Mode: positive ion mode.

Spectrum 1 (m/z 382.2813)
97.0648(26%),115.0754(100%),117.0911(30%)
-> C18H40NO7+; most likely C18H36O7 as [M+NH4]+. No structure assigned. Class: Organooxygen compounds. Estimated probability 0.98. Observed at 3.3 min.
Ranked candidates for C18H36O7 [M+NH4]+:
CC(O)COC(C)COC(C)COC(C)COC(C)COCC1CO1 (in silico), p=0.07
CC(O)COC(C)COCC(C)OCC(C)OCC1COC(C)(C)O1, p=0.04
CC(=O)COCC(C)OCC(C)OCC(C)OCC(C)OCC(C)O (in silico), p=0.03
not listed, p=0.86
Peak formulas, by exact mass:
117.0911 C6H13O2+
115.0754 C6H11O2+
97.0648 C6H9O+

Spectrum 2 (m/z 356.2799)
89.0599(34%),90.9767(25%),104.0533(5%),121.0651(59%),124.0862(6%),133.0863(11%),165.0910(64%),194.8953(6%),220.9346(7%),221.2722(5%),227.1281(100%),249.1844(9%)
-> C20H38NO4+; most likely C20H34O4 as [M+NH4]+. No structure assigned. Estimated probability 0.96. Observed at 3.4 min.
Ranked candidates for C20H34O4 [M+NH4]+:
CC(C)(C)CC(C)(C)c1ccc(OCCOCCOCCO)cc1, p=0.21
CCCCCC(C)(C)c1ccc(OCCOCCOCCO)cc1, p=0.06
not listed, p=0.73
Peak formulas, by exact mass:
227.1281 C12H19O4+
165.0910 C10H13O2+
121.0651 C8H9O+

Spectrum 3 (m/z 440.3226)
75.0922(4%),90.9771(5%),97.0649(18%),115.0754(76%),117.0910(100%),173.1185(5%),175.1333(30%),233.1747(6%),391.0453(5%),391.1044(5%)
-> C21H46NO8+; most likely C21H42O8 as [M+NH4]+. No structure assigned. Class: Organooxygen compounds. Estimated probability 0.96. Observed at 3.6 min.
Ranked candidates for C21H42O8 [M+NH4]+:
CC(O)COC(C)COC(C)COC(C)COC(C)COC(C)COCC1CO1 (in silico), p=0.13
not listed, p=0.87
Peak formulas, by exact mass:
233.1747 C12H25O4+
175.1333 C9H19O3+
173.1185 C9H17O3+
117.0910 C6H13O2+
115.0754 C6H11O2+
97.0649 C6H9O+

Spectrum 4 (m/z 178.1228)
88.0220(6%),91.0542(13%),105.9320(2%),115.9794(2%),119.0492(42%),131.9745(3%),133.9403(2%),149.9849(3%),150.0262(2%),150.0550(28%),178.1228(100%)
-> The ion is C11H16NO+. Estimated probability 1.00. Observed at 3.6 min.
Ranked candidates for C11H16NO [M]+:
[(E)-2-(4-hydroxyphenyl)ethenyl]-trimethylazanium, C[N+](C)(C)C=Cc1ccc(O)cc1, p=0.12
trimethyl(phenacyl)azanium, C[N+](C)(C)CC(=O)c1ccccc1, p=0.10
trimethyl-(4-methylbenzoyl)azanium, Cc1ccc(C(=O)[N+](C)(C)C)cc1, p=0.06
(2-formylphenyl)methyl-trimethylazanium, C[N+](C)(C)Cc1ccccc1C=O, p=0.05
not listed, p=0.67
Peak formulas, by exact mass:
178.1228 C11H16NO+ precursor
119.0492 C8H7O+ (C3H9N lost)
91.0542 C7H7+ (C4H9NO lost)

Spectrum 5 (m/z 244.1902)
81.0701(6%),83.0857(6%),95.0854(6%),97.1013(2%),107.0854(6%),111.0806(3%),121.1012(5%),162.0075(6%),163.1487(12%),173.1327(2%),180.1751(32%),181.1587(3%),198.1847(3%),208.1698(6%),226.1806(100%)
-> C13H26NO3+; most likely C13H25NO3 as [M+H]+. No structure assigned. Class: Fatty Acyls. Estimated probability 0.97. Observed at 3.7 min.
Ranked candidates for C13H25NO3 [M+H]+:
13-amino-13-oxotridecanoic acid, NC(=O)CCCCCCCCCCCC(=O)O (in silico), p=0.21
not listed, p=0.79
Peak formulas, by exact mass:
226.1806 C13H24NO2+ (H2O lost)
208.1698 C13H22NO+ (2 H2O lost)
180.1751 C12H22N+ (CH2O2 + H2O lost)
163.1487 C12H19+ (CH7NO3 lost)
121.1012 C9H13+
107.0854 C8H11+
95.0854 C7H11+
83.0857 C6H11+
81.0701 C6H9+

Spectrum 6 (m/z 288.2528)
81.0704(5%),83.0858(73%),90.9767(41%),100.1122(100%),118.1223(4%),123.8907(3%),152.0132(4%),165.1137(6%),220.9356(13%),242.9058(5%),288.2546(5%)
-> C16H34NO3+; most likely C16H33NO3 as [M+H]+. No structure assigned. Class: Fatty Acyls. Estimated probability 0.93. Observed at 3.9 min.
Ranked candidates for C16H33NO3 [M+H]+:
NCCCCCCOC(=O)CCCCCCCCCO (in silico), p=0.08
O=C(CCCCCCCCCO)NCCCCCCO (in silico), p=0.03
not listed, p=0.89
Peak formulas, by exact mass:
288.2546 C16H34NO3+ precursor
100.1122 C6H14N+
83.0858 C6H11+
81.0704 C6H9+

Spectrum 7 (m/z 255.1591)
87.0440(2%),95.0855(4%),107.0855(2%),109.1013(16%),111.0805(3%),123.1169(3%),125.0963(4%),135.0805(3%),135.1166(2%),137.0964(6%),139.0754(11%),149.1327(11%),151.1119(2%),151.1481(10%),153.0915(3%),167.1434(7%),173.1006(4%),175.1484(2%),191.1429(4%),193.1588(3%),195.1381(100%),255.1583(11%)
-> The ion is C14H23O4+. Estimated probability 0.99. Observed at 4.1 min.
Peak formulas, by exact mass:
255.1583 C14H23O4+ precursor
195.1381 C12H19O2+ (C2H4O2 lost)
167.1434 C11H19O+ (C3H4O3 lost)
151.1481 C11H19+
149.1327 C11H17+
139.0754 C8H11O2+
137.0964 C9H13O+
109.1013 C8H13+

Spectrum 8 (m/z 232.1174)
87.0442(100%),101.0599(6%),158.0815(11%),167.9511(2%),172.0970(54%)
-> C10H18NO5+; most likely C10H17NO5 as [M+H]+. No structure assigned. Class: Carboxylic acids and derivatives. Estimated probability 0.98. Observed at 4.2 min.
Ranked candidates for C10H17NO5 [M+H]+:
2-[acetyl(2-acetyloxyethyl)amino]ethyl acetate, CC(=O)OCCN(CCOC(C)=O)C(C)=O, p=0.51
not listed, p=0.49
Peak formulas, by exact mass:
172.0970 C8H14NO3+ (C2H4O2 lost)
158.0815 C7H12NO3+ (C3H6O2 lost)
101.0599 C5H9O2+
87.0442 C4H7O2+

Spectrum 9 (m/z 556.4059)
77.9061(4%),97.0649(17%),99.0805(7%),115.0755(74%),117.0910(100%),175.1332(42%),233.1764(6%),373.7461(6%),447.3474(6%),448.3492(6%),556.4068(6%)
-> C27H58NO10+; most likely C27H54O10 as [M+NH4]+. No structure assigned. Estimated probability 0.95. Observed at 4.3 min.
Peak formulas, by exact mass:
556.4068 C27H58NO10+ precursor
233.1764 C12H25O4+
175.1332 C9H19O3+
117.0910 C6H13O2+
115.0755 C6H11O2+
99.0805 C6H11O+
97.0649 C6H9O+

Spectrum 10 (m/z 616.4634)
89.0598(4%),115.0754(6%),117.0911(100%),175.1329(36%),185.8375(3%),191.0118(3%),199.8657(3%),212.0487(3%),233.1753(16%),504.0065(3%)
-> PPG (10), CC(O)COC(C)COC(C)COC(C)COC(C)COC(C)COC(C)COC(C)COC(C)COC(C)CO or a close isomer (C30H62O11, [M+NH4]+). Class: Organooxygen compounds. Estimated probability 0.92. Observed at 4.5 min.
Ranked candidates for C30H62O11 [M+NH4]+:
PPG (10), CC(O)COC(C)COC(C)COC(C)COC(C)COC(C)COC(C)COC(C)COC(C)COC(C)CO, p=0.47
CC(O)COC(C)COC(C)COC(C)COC(C)COCC(C)OCC(C)OCC(C)OCC(C)OCC(C)O, p=0.10
not listed, p=0.43
Peak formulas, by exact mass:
233.1753 C12H25O4+
175.1329 C9H19O3+
117.0911 C6H13O2+
115.0754 C6H11O2+

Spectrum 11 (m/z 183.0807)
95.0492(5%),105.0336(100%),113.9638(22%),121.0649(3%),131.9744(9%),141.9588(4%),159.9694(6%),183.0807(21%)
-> [M+H]+ of C13H10O: Benzophenone, O=C(c1ccccc1)c1ccccc1. Class: Benzene and substituted derivatives. Estimated probability 0.94. Observed at 4.7 min.
Ranked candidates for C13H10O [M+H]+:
Benzophenone, O=C(c1ccccc1)c1ccccc1, p=0.94
not listed, p=0.06
Peak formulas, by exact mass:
183.0807 C13H11O+ precursor
105.0336 C7H5O+ benzoyl
95.0492 C6H7O+ (C7H4 lost)

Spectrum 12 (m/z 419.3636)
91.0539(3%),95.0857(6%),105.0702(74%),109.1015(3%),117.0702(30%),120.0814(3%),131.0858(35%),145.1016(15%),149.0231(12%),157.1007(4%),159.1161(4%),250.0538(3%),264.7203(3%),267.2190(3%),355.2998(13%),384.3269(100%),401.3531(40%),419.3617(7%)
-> C26H47N2O2+; most likely C26H46N2O2 as [M+H]+. No structure assigned. Estimated probability 0.84. Observed at 4.8 min.
Peak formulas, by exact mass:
419.3617 C26H47N2O2+ precursor
401.3531 C26H45N2O+ (H2O lost)
384.3269 C26H42NO+ (H2O + NH3 lost)
355.2998 C25H39O+ (CH8N2O lost)
157.1007 C12H13+
145.1016 C11H13+
131.0858 C10H11+
117.0702 C9H9+
105.0702 C8H9+
95.0857 C7H11+

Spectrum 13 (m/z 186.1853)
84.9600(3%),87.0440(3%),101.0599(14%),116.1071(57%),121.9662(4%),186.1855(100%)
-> C11H24NO+; most likely C11H23NO as [M+H]+. No structure assigned. Estimated probability 0.95. Observed at 4.8 min.
Ranked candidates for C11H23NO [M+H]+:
4-methyl-N-(2-methylbutyl)pentanamide, CCC(C)CNC(=O)CCC(C)C, p=0.18
CCC(C)CNC(=O)C(C)C(C)C (in silico), p=0.07
N-[(2S)-2-methylbutyl]hexanamide, CCCCCC(=O)NCC(C)CC, p=0.03
not listed, p=0.72
Peak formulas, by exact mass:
186.1855 C11H24NO+ precursor
116.1071 C6H14NO+ (C5H10 lost)

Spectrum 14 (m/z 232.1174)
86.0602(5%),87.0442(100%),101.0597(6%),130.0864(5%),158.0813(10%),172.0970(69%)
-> C10H18NO5+; most likely C10H17NO5 as [M+H]+. No structure assigned. Class: Carboxylic acids and derivatives. Estimated probability 0.98. Observed at 5.0 min.
Ranked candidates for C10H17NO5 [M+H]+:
2-[acetyl(2-acetyloxyethyl)amino]ethyl acetate, CC(=O)OCCN(CCOC(C)=O)C(C)=O, p=0.51
not listed, p=0.49
Peak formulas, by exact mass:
172.0970 C8H14NO3+ (C2H4O2 lost)
158.0813 C7H12NO3+ (C3H6O2 lost)
130.0864 C6H12NO2+
101.0597 C5H9O2+
87.0442 C4H7O2+
86.0602 C4H8NO+

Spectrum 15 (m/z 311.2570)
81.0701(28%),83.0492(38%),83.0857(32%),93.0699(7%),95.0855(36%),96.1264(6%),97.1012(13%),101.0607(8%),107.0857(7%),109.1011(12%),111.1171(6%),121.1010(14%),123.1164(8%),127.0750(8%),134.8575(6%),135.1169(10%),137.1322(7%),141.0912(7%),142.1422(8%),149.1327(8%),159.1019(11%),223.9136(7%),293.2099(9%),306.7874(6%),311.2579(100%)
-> The ion is C19H35O3+. Estimated probability 0.99. Observed at 5.1 min.
Peak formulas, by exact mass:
311.2579 C19H35O3+ precursor
159.1019 C8H15O3+
149.1327 C11H17+
141.0912 C8H13O2+
137.1322 C10H17+
135.1169 C10H15+
127.0750 C7H11O2+
123.1164 C9H15+
121.1010 C9H13+
111.1171 C8H15+
109.1011 C8H13+
107.0857 C8H11+
101.0607 C5H9O2+
97.1012 C7H13+
95.0855 C7H11+
93.0699 C7H9+
83.0857 C6H11+
83.0492 C5H7O+
81.0701 C6H9+

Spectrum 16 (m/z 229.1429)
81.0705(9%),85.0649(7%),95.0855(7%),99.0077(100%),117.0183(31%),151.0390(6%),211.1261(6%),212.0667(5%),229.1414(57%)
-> C12H21O4+; most likely C12H20O4 as [M+H]+. No structure assigned. Class: Fatty Acyls. Estimated probability 0.94. Observed at 5.1 min.
Ranked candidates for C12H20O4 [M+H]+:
bis(2-methylpropyl) (E)-but-2-enedioate, CC(C)COC(=O)C=CC(=O)OCC(C)C, p=0.30
Dibutyl maleate, CCCCOC(=O)C=CC(=O)OCCCC, p=0.29
bis(2-methylpropyl) 2-methylidenepropanedioate, C=C(C(=O)OCC(C)C)C(=O)OCC(C)C, p=0.05
not listed, p=0.36
Peak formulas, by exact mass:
229.1414 C12H21O4+ precursor
117.0183 C4H5O4+
99.0077 C4H3O3+
95.0855 C7H11+
85.0649 C5H9O+
81.0705 C6H9+

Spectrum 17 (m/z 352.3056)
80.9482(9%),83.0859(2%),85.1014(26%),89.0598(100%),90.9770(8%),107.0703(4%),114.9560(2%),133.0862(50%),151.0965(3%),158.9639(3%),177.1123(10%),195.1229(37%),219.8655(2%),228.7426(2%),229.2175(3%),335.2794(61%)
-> C18H42NO5+; most likely C18H38O5 as [M+NH4]+. No structure assigned. Class: Organooxygen compounds. Estimated probability 0.98. Observed at 5.2 min.
Ranked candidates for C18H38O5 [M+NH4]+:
2-[2-[2-(2-decoxyethoxy)ethoxy]ethoxy]ethanol, CCCCCCCCCCOCCOCCOCCOCCO, p=0.37
2-[2-[2-[2-(8-methylnonoxy)ethoxy]ethoxy]ethoxy]ethanol, CC(C)CCCCCCCOCCOCCOCCOCCO, p=0.05
not listed, p=0.58
Peak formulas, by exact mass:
335.2794 C18H39O5+ (NH3 lost)
195.1229 C8H19O5+
107.0703 C4H11O3+
85.1014 C6H13+

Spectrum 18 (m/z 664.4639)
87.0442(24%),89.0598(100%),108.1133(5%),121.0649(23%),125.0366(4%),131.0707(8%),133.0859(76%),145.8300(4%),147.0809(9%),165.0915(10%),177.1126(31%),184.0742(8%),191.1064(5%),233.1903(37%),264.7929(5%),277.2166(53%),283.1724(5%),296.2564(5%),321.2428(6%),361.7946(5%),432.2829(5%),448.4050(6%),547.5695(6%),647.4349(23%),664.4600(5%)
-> C34H66NO11+; most likely C34H62O11 as [M+NH4]+. No structure assigned. Estimated probability 0.96. Observed at 5.2 min.
Ranked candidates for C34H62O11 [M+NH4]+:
Oxtoxynol-10, CC(C)(C)CC(C)(C)c1ccc(OCCOCCOCCOCCOCCOCCOCCOCCOCCOCCO)cc1, p=0.48
CCCCCCCCc1ccc(OCCOCCOCCOCCOCCOCCOCCOCCOCCOCCO)cc1, p=0.10
not listed, p=0.42
Peak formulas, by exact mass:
664.4600 C34H66NO11+ precursor
647.4349 C34H63O11+ (NH3 lost)
321.2428 C20H33O3+
296.2564 C18H34NO2+
283.1724 C19H23O2+
277.2166 C18H29O2+
233.1903 C16H25O+
191.1064 C12H15O2+
184.0742 C12H10NO+
177.1126 C8H17O4+
165.0915 C10H13O2+
147.0809 C10H11O+
133.0859 C6H13O3+
131.0707 C6H11O3+
121.0649 C8H9O+
89.0598 C4H9O2+
87.0442 C4H7O2+

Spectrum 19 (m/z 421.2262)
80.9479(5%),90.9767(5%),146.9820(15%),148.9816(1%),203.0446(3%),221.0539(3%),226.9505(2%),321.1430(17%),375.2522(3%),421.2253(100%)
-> Not annotated. Observed at 5.3 min.

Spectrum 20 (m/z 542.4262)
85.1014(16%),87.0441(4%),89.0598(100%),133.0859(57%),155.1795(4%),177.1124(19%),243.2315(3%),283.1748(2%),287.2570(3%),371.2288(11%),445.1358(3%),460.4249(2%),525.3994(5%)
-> C27H60NO9+; most likely C27H56O9 as [M+NH4]+. No structure assigned. Class: Organooxygen compounds. Estimated probability 0.97. Observed at 5.3 min.
Ranked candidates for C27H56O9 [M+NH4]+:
CCCCCCCCCCCOCCOCCOCCOCCOCCOCCOCCOCCO, p=0.18
CCCCCCCCCC(C)OCCOCCOCCOCCOCCOCCOCCOCCO (in silico), p=0.10
CCCCCCCCC(CC)OCCOCCOCCOCCOCCOCCOCCOCCO (in silico), p=0.04
not listed, p=0.68
Peak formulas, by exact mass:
525.3994 C27H57O9+ (NH3 lost)
371.2288 C16H35O9+
177.1124 C8H17O4+
133.0859 C6H13O3+
89.0598 C4H9O2+
87.0441 C4H7O2+
85.1014 C6H13+

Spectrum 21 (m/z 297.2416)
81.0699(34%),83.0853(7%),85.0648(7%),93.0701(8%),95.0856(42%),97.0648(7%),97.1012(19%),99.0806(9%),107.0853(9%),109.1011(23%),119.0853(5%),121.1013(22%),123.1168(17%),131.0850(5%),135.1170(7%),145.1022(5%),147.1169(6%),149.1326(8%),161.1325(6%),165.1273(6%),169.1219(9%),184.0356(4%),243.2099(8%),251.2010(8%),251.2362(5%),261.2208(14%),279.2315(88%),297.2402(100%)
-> The ion is C18H33O3+. Estimated probability 1.00. Observed at 5.3 min.
Peak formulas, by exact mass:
297.2402 C18H33O3+ precursor
279.2315 C18H31O2+ (H2O lost)
261.2208 C18H29O+ (2 H2O lost)
251.2362 C17H31O+ (CH2O2 lost)
251.2010 C16H27O2+ (C2H6O lost)
243.2099 C18H27+ (3 H2O lost)
169.1219 C10H17O2+
165.1273 C11H17O+
161.1325 C12H17+
149.1326 C11H17+
147.1169 C11H15+
145.1022 C11H13+
135.1170 C10H15+
131.0850 C10H11+
123.1168 C9H15+
121.1013 C9H13+
119.0853 C9H11+
109.1011 C8H13+
107.0853 C8H11+
99.0806 C6H11O+
97.1012 C7H13+
97.0648 C6H9O+
95.0856 C7H11+
93.0701 C7H9+
85.0648 C5H9O+
83.0853 C6H11+
81.0699 C6H9+

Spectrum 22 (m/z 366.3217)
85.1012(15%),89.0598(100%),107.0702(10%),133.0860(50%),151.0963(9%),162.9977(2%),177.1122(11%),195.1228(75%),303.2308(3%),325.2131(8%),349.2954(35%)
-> C19H44NO5+; most likely C19H40O5 as [M+NH4]+. No structure assigned. Estimated probability 0.99. Observed at 5.4 min.
Ranked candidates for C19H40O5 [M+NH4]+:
2-[2-[2-(2-undecoxyethoxy)ethoxy]ethoxy]ethanol, CCCCCCCCCCCOCCOCCOCCOCCO, p=0.49
not listed, p=0.51
Peak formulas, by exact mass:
349.2954 C19H41O5+ (NH3 lost)
195.1228 C8H19O5+
151.0963 C6H15O4+
107.0702 C4H11O3+
85.1012 C6H13+

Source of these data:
MS platform: Q-Exactive
This injection: run type: blank
Project: Methylobacter Natural Product Discovery
Tags: Natural Products, Mass spectrometry, MS/MS, Discovery
